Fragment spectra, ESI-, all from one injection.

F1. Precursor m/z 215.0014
79.9573 100
121.0289 5 C7H5O2- (loss of CH2O3S)
125.8730 4
168.0130 2
173.9991 2
175.0047 13
175.0240 10
197.1165 2
199.0068 21
200.9854 2
215.0011 17 precursor
Result: C8H7O5S-; most likely C8H8O5S as [M-H]-. No structure assigned. (p = 0.94). RT 4.1 min. Energy setting: 30.

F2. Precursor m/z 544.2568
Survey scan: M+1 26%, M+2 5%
96.9599 1 HO4S-
297.1178 6 C11H21O9-
298.1174 1
464.3003 19 C26H42NO6- (loss of SO3)
465.3075 1
514.2831 1
544.2563 100 precursor
Result: C26H42NO9S-; most likely C26H43NO9S as [M-H]-. No structure assigned. Class: Steroids and steroid derivatives. (p = 0.99). RT 4.2 min. Energy setting: 30.

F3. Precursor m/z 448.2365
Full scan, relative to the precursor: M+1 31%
120.0122 83 C3H6NO2S-
124.0076 4
155.1070 5 C9H15O2-
171.1021 18 C9H15O3-
185.1180 6 C10H17O3-
197.1168 5
209.1178 30 C12H17O3-
227.1282 16 C12H19O4-
297.1179 10
309.2060 11 C18H29O4-
327.2168 100 C18H31O5-
328.2191 2
448.2416 10 precursor
Result: Composition C21H38NO7S-; not identified further. (p = 1.00). RT 4.2 min. Energy setting: 30.

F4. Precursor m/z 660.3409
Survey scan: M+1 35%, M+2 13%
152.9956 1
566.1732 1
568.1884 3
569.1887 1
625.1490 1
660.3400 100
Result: Unassigned. RT 4.2 min. Energy setting: 30.

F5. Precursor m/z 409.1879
80.9650 15 HO3S-
82.9609 1
96.9599 12 HO4S-
152.9952 1
155.1074 4 C9H15O2-
171.1023 13 C9H15O3-
185.1179 1
197.1178 1
201.1126 2 C10H17O4-
209.1180 9 C12H17O3-
213.1125 2 C11H17O4-
227.1286 4 C12H19O4-
291.1950 1
307.1902 5 C18H27O4-
308.1950 1
309.2039 7
325.2021 1
327.2167 36 C18H31O5- (loss of H2O3S)
329.2325 6 C18H33O5- (loss of SO3)
391.1779 11 C18H31O7S- (loss of H2O)
409.1887 100 precursor
Result: C18H33O8S-; most likely C18H34O8S as [M-H]-. No structure assigned. Class: Fatty Acyls. (p = 0.99). RT 4.3 min. Energy setting: 30.

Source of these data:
Organism or sample type: Mus musculus
MS platform: Thermo Orbitrap Exploris 120
Sample metadata: extract: 80% methanol-water; treatment: sodium fluoride (gavage); dose: 12 mg/kg; time: 8 weeks; material: ileal contents; strain: C57BL/6J
Title: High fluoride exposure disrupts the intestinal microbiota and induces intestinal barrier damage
